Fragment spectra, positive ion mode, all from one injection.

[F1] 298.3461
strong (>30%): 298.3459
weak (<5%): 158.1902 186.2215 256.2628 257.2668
Ion formula C20H44N+; adduct and structure open. Likely class: Organonitrogen compounds. RT 6.0 min.
Peak formulas, by exact mass: 158.1902 C10H24N+ | 186.2215 C12H28N+ | 298.3459 C20H44N+ (precursor)

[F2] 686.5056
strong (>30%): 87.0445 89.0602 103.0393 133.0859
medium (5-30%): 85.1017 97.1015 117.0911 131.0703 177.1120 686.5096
Likely formula C34H68O12 ([M+NH4]+, ion C34H72NO12+). Likely class: Carboxylic acids and derivatives. RT 5.7 min.
Ranked candidates for C34H68O12 [M+NH4]+: CCCCCCCCCCCCCCOCCOCCOCCOCCOCCOCCOCCOCCOCCOCC(=O)O 0.43 | none of these 0.57
Peak formulas, by exact mass: 85.1017 C6H13+ | 87.0445 C4H7O2+ | 89.0602 C4H9O2+ | 97.1015 C7H13+ | 103.0393 C4H7O3+ | 117.0911 C6H13O2+ | 131.0703 C6H11O3+ | 133.0859 C6H13O3+ | 177.1120 C8H17O4+ | 686.5096 C34H72NO12+ (precursor)

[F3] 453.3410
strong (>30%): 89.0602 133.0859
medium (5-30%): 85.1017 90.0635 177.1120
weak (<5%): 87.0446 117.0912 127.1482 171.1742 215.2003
Ion formula C23H49O8+; adduct and structure open. Likely class: Organooxygen compounds. RT 5.1 min.
Peak formulas, by exact mass: 85.1017 C6H13+ | 89.0602 C4H9O2+ | 117.0912 C6H13O2+ | 133.0859 C6H13O3+ | 177.1120 C8H17O4+

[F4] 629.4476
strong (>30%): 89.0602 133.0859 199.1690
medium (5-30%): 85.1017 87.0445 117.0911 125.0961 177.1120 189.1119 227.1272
Likely formula C31H64O12 ([M+H]+, ion C31H65O12+). RT 5.1 min.
Ranked candidates for C31H64O12 [M+H]+: CCCCCCCCCOCCOCCOCCOCCOCCOCCOCCOCCOCCOCCOCCO 0.35 | none of these 0.65
Peak formulas, by exact mass: 85.1017 C6H13+ | 87.0445 C4H7O2+ | 89.0602 C4H9O2+ | 117.0911 C6H13O2+ | 125.0961 C8H13O+ | 133.0859 C6H13O3+ | 177.1120 C8H17O4+ | 189.1119 C9H17O4+ | 199.1690 C12H23O2+ | 227.1272 C12H19O4+

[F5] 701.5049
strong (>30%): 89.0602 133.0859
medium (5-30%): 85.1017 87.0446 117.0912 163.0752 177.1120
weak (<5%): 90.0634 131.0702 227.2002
Ion formula C35H73O13+; adduct and structure open. Likely class: Organooxygen compounds. RT 5.3 min.
Peak formulas, by exact mass: 85.1017 C6H13+ | 87.0446 C4H7O2+ | 89.0602 C4H9O2+ | 117.0912 C6H13O2+ | 133.0859 C6H13O3+ | 163.0752 C10H11O2+ | 177.1120 C8H17O4+ | 227.2002 C14H27O2+

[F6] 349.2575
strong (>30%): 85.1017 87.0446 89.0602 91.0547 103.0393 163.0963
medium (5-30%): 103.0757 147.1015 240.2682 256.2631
Likely formula C18H36O6 ([M+H]+, ion C18H37O6+). RT 5.3 min.
Ranked candidates for C18H36O6 [M+H]+: 2-[2-[2-(2-decoxyethoxy)ethoxy]ethoxy]acetic acid, CCCCCCCCCCOCCOCCOCCOCC(=O)O 0.12 | none of these 0.88
Peak formulas, by exact mass: 85.1017 C6H13+ | 87.0446 C4H7O2+ | 89.0602 C4H9O2+ | 91.0547 C7H7+ | 103.0393 C4H7O3+ | 103.0757 C5H11O2+ | 147.1015 C7H15O3+ | 163.0963 C7H15O4+

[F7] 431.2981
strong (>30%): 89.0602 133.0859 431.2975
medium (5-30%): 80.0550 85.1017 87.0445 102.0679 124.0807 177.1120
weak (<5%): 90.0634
Ion formula C21H44NaO7+; adduct and structure open. Another ion of the same compound would help confirm this. RT 5.1 min.
Peak formulas, by exact mass: 85.1017 C6H13+ | 87.0445 C4H7O2+ | 89.0602 C4H9O2+ | 133.0859 C6H13O3+ | 177.1120 C8H17O4+ | 431.2975 C21H44NaO7+ (precursor)

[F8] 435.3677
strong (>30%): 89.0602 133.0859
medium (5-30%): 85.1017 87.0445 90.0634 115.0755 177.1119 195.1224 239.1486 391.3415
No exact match. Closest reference: Laureth-5, CCCCCCCCCCCCOCCOCCOCCOCCOCCO ([M+H]+ 407.3367), shifted by +28.0313 (+C2H4). (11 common, 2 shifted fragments) That gives C24H50O6 ([M+H]+). The link is tentative. RT 5.8 min.
Peak formulas, by exact mass: 85.1017 C6H13+ | 87.0445 C4H7O2+ | 115.0755 C6H11O2+ | 195.1224 C8H19O5+ | 239.1486 C10H23O6+

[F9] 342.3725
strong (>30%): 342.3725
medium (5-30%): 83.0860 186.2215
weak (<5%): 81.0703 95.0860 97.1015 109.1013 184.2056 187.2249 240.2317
Ion formula C22H48NO+; adduct and structure open. RT 5.1 min.
Ranked candidates for C22H48NO [M]+: CCCCCCCCCC[N+](C)(C)CCCCCCCCCCO (in silico) 0.13 | decyl-(2-hydroxydecyl)-dimethylazanium, CCCCCCCCCC[N+](C)(C)CC(O)CCCCCCCC 0.08 | none of these 0.79
Peak formulas, by exact mass: 81.0703 C6H9+ | 83.0860 C6H11+ | 95.0860 C7H11+ | 97.1015 C7H13+ | 109.1013 C8H13+ | 184.2056 C12H26N+ | 186.2215 C12H28N+ | 342.3725 C22H48NO+ (precursor)

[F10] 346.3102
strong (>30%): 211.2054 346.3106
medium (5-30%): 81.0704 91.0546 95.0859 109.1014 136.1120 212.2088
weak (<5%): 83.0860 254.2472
Likely formula C23H40NO ([M]+, ion C23H40NO+). Likely class: Benzene and substituted derivatives. RT 5.1 min.
Ranked candidates for C23H40NO [M]+: CCCCCCCCCCC(=O)CCC[N+](C)(C)Cc1ccccc1 (in silico) 0.17 | none of these 0.83
Peak formulas, by exact mass: 81.0704 C6H9+ | 91.0546 C7H7+ | 95.0859 C7H11+ | 109.1014 C8H13+ | 136.1120 C9H14N+ | 211.2054 C14H27O+ | 346.3106 C23H40NO+ (precursor)

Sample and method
Listed for the study as a whole: Homo sapiens, environmental samples
Instrument: Orbitrap (Q-Exactive)
Preparation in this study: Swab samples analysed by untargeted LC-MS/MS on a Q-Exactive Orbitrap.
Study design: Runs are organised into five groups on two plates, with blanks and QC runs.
Sample metadata: material: swab
